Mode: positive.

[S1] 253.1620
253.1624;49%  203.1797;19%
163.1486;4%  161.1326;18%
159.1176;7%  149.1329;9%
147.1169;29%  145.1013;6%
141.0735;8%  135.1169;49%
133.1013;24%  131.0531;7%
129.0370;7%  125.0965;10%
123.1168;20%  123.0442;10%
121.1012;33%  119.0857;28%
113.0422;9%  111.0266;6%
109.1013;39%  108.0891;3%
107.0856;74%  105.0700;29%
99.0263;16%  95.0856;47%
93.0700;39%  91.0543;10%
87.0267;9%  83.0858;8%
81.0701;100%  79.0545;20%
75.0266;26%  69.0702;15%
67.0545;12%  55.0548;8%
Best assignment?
Ion formula probably C15H25OS+. tR 170 s.
Peak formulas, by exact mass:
  55.0548 C4H7+
  67.0545 C5H7+
  69.0702 C5H9+
  75.0266 C3H7S+
  79.0545 C6H7+
  81.0701 C6H9+
  83.0858 C6H11+
  87.0267 C4H7S+
  91.0543 C7H7+
  93.0700 C7H9+
  95.0856 C7H11+
  99.0263 C5H7S+
  105.0700 C8H9+
  107.0856 C8H11+
  109.1013 C8H13+
  111.0266 C6H7S+
  113.0422 C6H9S+
  119.0857 C9H11+
  121.1012 C9H13+
  123.1168 C9H15+
  125.0965 C8H13O+
  129.0370 C6H9OS+
  131.0531 C6H11OS+
  133.1013 C10H13+
  135.1169 C10H15+
  141.0735 C8H13S+
  145.1013 C11H13+
  147.1169 C11H15+
  149.1329 C11H17+
  159.1176 C12H15+ loss of C3H10OS
  161.1326 C12H17+ loss of C3H8OS
  203.1797 C15H23+ loss of H2OS
  253.1624 C15H25OS+ precursor

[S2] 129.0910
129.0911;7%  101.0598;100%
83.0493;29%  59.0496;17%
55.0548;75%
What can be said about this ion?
Ion formula C7H13O2+; adduct and structure open. tR 185 s.
Peak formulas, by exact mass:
  55.0548 C4H7+ loss of C3H6O2
  59.0496 C3H7O+ loss of C4H6O
  83.0493 C5H7O+ loss of C2H6O
  101.0598 C5H9O2+ loss of C2H4
  129.0911 C7H13O2+ precursor
Possible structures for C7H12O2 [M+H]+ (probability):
  0.16 Ethyl 4-pentenoate, C=CCCC(=O)OCC
  0.04 Ethyl 2-methylbut-2-enoate, CC=C(C)C(=O)OCC
  0.80 not listed

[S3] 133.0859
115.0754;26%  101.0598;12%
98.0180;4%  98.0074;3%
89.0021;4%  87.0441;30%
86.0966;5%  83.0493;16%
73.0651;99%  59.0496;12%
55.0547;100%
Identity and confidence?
Ion formula C6H13O3+; adduct and structure open. tR 167 s.
Peak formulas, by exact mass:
  55.0547 C4H7+ loss of C2H6O3
  59.0496 C3H7O+ loss of C3H6O2
  73.0651 C4H9O+ loss of C2H4O2
  83.0493 C5H7O+ loss of CH6O2
  87.0441 C4H7O2+ loss of C2H6O
  101.0598 C5H9O2+ loss of CH4O
  115.0754 C6H11O2+ loss of H2O

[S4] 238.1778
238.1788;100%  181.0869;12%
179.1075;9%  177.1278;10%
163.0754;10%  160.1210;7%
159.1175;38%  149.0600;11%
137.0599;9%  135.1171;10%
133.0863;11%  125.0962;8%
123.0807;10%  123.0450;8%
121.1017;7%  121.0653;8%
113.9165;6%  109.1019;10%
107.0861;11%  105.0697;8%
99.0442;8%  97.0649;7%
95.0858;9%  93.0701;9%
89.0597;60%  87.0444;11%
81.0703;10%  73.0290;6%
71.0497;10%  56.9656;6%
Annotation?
Ion formula C12H25NNaO2+; adduct and structure open. Another ion of the same compound would help confirm this. tR 171 s.
Peak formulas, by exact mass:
  71.0497 C4H7O+
  73.0290 C3H5O2+
  81.0703 C6H9+
  87.0444 C4H7O2+
  93.0701 C7H9+
  95.0858 C7H11+
  97.0649 C6H9O+
  99.0442 C5H7O2+
  105.0697 C8H9+
  107.0861 C8H11+
  109.1019 C8H13+
  121.1017 C9H13+
  123.0807 C8H11O+
  125.0962 C8H13O+
  135.1171 C10H15+
  238.1788 C12H25NNaO2+ precursor

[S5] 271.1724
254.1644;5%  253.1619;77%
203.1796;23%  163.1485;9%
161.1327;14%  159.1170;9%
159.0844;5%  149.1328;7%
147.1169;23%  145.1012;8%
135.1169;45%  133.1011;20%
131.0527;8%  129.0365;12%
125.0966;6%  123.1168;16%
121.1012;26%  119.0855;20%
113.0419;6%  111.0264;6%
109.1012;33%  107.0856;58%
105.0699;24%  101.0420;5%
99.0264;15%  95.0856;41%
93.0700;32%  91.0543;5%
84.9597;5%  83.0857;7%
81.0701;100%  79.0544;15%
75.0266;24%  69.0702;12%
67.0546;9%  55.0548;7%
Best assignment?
Ion formula C15H27O2S+; adduct and structure open. tR 169 s.
Peak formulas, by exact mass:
  55.0548 C4H7+
  67.0546 C5H7+
  69.0702 C5H9+
  75.0266 C3H7S+
  79.0544 C6H7+
  81.0701 C6H9+
  83.0857 C6H11+
  91.0543 C7H7+
  93.0700 C7H9+
  95.0856 C7H11+
  99.0264 C5H7S+
  101.0420 C5H9S+
  105.0699 C8H9+
  107.0856 C8H11+
  109.1012 C8H13+
  111.0264 C6H7S+
  113.0419 C6H9S+
  119.0855 C9H11+
  121.1012 C9H13+
  123.1168 C9H15+
  125.0966 C8H13O+
  129.0365 C6H9OS+
  131.0527 C6H11OS+
  133.1011 C10H13+
  135.1169 C10H15+
  145.1012 C11H13+
  147.1169 C11H15+
  149.1328 C11H17+
  159.0844 C8H15OS+
  159.1170 C12H15+
  161.1327 C12H17+
  163.1485 C12H19+
  203.1796 C15H23+ loss of H4O2S
  253.1619 C15H25OS+ loss of H2O

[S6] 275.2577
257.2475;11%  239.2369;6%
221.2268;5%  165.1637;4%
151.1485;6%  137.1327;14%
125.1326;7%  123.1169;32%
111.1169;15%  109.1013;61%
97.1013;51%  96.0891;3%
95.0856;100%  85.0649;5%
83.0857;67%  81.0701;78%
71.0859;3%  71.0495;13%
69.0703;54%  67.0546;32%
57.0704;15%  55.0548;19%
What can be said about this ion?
Ion C16H35O3+, likely [M+H]+ of C16H34O3; structure open. tR 195 s.
Peak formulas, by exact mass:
  55.0548 C4H7+
  57.0704 C4H9+
  67.0546 C5H7+
  69.0703 C5H9+
  71.0495 C4H7O+
  81.0701 C6H9+
  83.0857 C6H11+
  85.0649 C5H9O+
  95.0856 C7H11+
  97.1013 C7H13+
  109.1013 C8H13+
  111.1169 C8H15+
  123.1169 C9H15+
  125.1326 C9H17+
  137.1327 C10H17+
  151.1485 C11H19+
  221.2268 C16H29+ loss of 3 H2O
  239.2369 C16H31O+ loss of 2 H2O
  257.2475 C16H33O2+ loss of H2O

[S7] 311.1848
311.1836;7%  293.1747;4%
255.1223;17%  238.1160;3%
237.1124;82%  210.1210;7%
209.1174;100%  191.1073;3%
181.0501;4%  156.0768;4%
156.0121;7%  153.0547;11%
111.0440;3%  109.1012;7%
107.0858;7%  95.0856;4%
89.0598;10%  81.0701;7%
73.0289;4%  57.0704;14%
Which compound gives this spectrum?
Ion formula C17H27O5+; adduct and structure open. tR 219 s.
Peak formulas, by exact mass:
  57.0704 C4H9+
  81.0701 C6H9+
  107.0858 C8H11+
  109.1012 C8H13+
  153.0547 C8H9O3+
  209.1174 C12H17O3+
  237.1124 C13H17O4+ loss of C4H10O
  255.1223 C13H19O5+ loss of C4H8
  311.1836 C17H27O5+ precursor

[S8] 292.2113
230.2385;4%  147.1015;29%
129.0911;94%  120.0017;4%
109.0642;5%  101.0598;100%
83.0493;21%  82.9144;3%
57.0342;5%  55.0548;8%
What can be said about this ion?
Ion formula probably C14H30NO5+. tR 186 s.
Peak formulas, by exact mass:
  55.0548 C4H7+
  57.0342 C3H5O+
  83.0493 C5H7O+
  101.0598 C5H9O2+
  109.0642 C7H9O+
  129.0911 C7H13O2+
  147.1015 C7H15O3+

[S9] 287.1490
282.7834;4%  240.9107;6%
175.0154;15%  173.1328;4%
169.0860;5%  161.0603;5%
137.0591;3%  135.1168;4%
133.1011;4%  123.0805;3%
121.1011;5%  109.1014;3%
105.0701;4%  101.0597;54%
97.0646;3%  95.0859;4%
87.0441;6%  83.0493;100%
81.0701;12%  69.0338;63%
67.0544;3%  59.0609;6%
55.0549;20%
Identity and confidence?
Ion formula C14H23O6+; adduct and structure open. tR 194 s.
Peak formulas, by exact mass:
  55.0549 C4H7+
  69.0338 C4H5O+
  81.0701 C6H9+
  83.0493 C5H7O+
  87.0441 C4H7O2+
  95.0859 C7H11+
  101.0597 C5H9O2+
  105.0701 C8H9+
  121.1011 C9H13+
  169.0860 C9H13O3+

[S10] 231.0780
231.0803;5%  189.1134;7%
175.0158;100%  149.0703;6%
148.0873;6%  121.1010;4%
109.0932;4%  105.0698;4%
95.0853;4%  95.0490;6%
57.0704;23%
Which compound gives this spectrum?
Ion C10H16O4P+, likely [M+H]+ of C10H15O4P; structure open. tR 189 s.
Peak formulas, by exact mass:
  57.0704 C4H9+
  95.0490 C6H7O+
  105.0698 C8H9+
  121.1010 C9H13+
  175.0158 C6H8O4P+ loss of C4H8
  231.0803 C10H16O4P+ precursor
Possible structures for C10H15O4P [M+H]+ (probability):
  0.10 (4-tert-butylphenyl) dihydrogen phosphate, CC(C)(C)c1ccc(OP(=O)(O)O)cc1
  0.90 not listed

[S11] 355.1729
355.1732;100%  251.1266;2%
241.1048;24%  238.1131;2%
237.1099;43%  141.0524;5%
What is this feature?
Ion C16H28NaO7+, likely [M+Na]+ of C16H28O7; structure open. tR 210 s.
Peak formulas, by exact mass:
  141.0524 C5H10NaO3+
  237.1099 C11H18NaO4+
  241.1048 C10H18NaO5+
  355.1732 C16H28NaO7+ precursor
Possible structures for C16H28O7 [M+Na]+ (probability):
  0.09 COC(=O)C(OC(=O)C(OC(=O)C(O)C(C)C)C(C)C)C(C)C
  0.03 CCCCC(O)C(=O)OC(=O)C(CCC)OC(=O)C(O)C(C)C
  0.88 not listed

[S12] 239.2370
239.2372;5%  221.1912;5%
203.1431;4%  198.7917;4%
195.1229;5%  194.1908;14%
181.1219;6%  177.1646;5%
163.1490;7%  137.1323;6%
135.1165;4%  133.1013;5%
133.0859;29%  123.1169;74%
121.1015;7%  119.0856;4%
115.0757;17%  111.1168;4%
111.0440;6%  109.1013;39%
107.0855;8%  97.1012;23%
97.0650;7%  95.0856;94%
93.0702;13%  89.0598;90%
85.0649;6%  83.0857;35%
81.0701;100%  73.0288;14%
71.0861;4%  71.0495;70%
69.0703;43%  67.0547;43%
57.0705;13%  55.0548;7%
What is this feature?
Ion formula C16H31O+; adduct and structure open. tR 195 s.
Peak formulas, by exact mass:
  55.0548 C4H7+
  57.0705 C4H9+
  67.0547 C5H7+
  69.0703 C5H9+
  71.0495 C4H7O+
  81.0701 C6H9+
  83.0857 C6H11+
  85.0649 C5H9O+
  93.0702 C7H9+
  95.0856 C7H11+
  97.0650 C6H9O+
  97.1012 C7H13+
  107.0855 C8H11+
  109.1013 C8H13+
  111.1168 C8H15+
  121.1015 C9H13+
  123.1169 C9H15+
  137.1323 C10H17+
  177.1646 C13H21+ loss of C3H10O
  239.2372 C16H31O+ precursor

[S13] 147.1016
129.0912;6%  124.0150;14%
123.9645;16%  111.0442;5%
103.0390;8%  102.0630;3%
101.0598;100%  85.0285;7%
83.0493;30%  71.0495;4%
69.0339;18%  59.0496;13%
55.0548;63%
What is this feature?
Ion formula C7H15O3+; adduct and structure open. May be an in-source fragment of S8. tR 186 s.
Peak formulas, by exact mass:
  55.0548 C4H7+ loss of C3H8O3
  59.0496 C3H7O+ loss of C4H8O2
  69.0339 C4H5O+ loss of C3H10O2
  71.0495 C4H7O+ loss of C3H8O2
  83.0493 C5H7O+ loss of C2H8O2
  85.0285 C4H5O2+ loss of C3H10O
  101.0598 C5H9O2+ loss of C2H6O
  103.0390 C4H7O3+ loss of C3H8
  129.0912 C7H13O2+ loss of H2O

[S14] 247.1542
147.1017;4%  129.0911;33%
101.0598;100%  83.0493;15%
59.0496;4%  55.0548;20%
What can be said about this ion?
Ion formula C12H23O5+; adduct and structure open. tR 184 s.
Peak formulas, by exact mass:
  55.0548 C4H7+
  83.0493 C5H7O+
  101.0598 C5H9O2+
  129.0911 C7H13O2+
Possible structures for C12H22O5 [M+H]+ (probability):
  0.11 CCOC(=O)CCCCOC(=O)CCCCO (in silico)
  0.04 O=C(O)CCCCCCOC(=O)CCCCO (in silico)
  0.85 not listed

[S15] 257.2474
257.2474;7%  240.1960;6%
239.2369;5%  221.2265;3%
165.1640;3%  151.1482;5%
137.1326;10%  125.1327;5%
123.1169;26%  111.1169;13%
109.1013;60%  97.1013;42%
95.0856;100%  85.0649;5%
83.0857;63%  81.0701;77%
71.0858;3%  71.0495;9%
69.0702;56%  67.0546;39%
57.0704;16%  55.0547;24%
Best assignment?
Ion formula C16H33O2+; adduct and structure open. tR 195 s.
Peak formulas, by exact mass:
  55.0547 C4H7+
  57.0704 C4H9+
  67.0546 C5H7+
  69.0702 C5H9+
  71.0495 C4H7O+
  81.0701 C6H9+
  83.0857 C6H11+
  85.0649 C5H9O+
  95.0856 C7H11+
  97.1013 C7H13+
  109.1013 C8H13+
  111.1169 C8H15+
  123.1169 C9H15+
  125.1327 C9H17+
  137.1326 C10H17+
  239.2369 C16H31O+ loss of H2O
  257.2474 C16H33O2+ precursor
Possible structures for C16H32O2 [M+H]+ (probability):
  0.09 16-hydroxyhexadecan-2-one, CC(=O)CCCCCCCCCCCCCCO
  0.08 OCCCCCCC=CCCCCCCCCO (in silico)
  0.83 not listed

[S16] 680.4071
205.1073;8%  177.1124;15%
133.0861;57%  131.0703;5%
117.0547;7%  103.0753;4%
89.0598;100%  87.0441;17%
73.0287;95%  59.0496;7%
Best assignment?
Ion C29H62NO16+, likely [M+NH4]+ of C29H58O16; structure open. Class: Carboxylic acids and derivatives. tR 143 s.
Peak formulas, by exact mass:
  59.0496 C3H7O+
  73.0287 C3H5O2+
  87.0441 C4H7O2+
  89.0598 C4H9O2+
  103.0753 C5H11O2+
  117.0547 C5H9O3+
  131.0703 C6H11O3+
  133.0861 C6H13O3+
  177.1124 C8H17O4+
  205.1073 C9H17O5+
Possible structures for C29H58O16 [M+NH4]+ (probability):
  0.18 O=COCCOCCOCCOCCOCCOCCOCCOCCOCCOCCOCCOCCOCCOCCO (in silico)
  0.07 O=C(O)CCOCCOCCOCCOCCOCCOCCOCCOCCOCCOCCOCCOCCOCCO
  0.04 COC(=O)COCCOCCOCCOCCOCCOCCOCCOCCOCCOCCOCCOCCOCCO
  0.71 not listed

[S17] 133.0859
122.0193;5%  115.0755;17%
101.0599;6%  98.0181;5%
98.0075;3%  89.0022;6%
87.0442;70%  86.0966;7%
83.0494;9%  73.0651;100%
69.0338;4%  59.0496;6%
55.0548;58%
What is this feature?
Ion formula C6H13O3+; adduct and structure open. Co-elutes with S16, which gives this ion as a fragment: possibly formed in the source. tR 146 s.
Peak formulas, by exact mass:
  55.0548 C4H7+ loss of C2H6O3
  59.0496 C3H7O+ loss of C3H6O2
  73.0651 C4H9O+ loss of C2H4O2
  83.0494 C5H7O+ loss of CH6O2
  87.0442 C4H7O2+ loss of C2H6O
  101.0599 C5H9O2+ loss of CH4O
  115.0755 C6H11O2+ loss of H2O

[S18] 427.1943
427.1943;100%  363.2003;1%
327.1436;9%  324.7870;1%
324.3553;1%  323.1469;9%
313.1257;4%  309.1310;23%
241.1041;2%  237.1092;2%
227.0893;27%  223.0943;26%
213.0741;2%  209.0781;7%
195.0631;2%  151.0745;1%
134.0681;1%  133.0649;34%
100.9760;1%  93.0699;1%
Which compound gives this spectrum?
Ion C19H32NaO9+, likely [M+Na]+ of C19H32O9; structure open. tR 214 s.
Peak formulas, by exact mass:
  133.0649 C9H9O+
  195.0631 C8H12NaO4+
  209.0781 C9H14NaO4+
  213.0741 C8H14NaO5+
  223.0943 C10H16NaO4+
  227.0893 C9H16NaO5+
  237.1092 C11H18NaO4+
  241.1041 C10H18NaO5+
  309.1310 C14H22NaO6+
  313.1257 C13H22NaO7+
  323.1469 C15H24NaO6+
  327.1436 C16H23O7+
  427.1943 C19H32NaO9+ precursor

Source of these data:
Source given for the study: environmental samples
MS platform: Q Exactive
Study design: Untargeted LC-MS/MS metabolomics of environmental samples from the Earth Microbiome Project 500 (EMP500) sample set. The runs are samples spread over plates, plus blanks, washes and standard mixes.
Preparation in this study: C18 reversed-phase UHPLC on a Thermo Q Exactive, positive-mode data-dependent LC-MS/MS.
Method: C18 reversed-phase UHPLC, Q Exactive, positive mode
Title: EMP 500 Metabolomics
Accession: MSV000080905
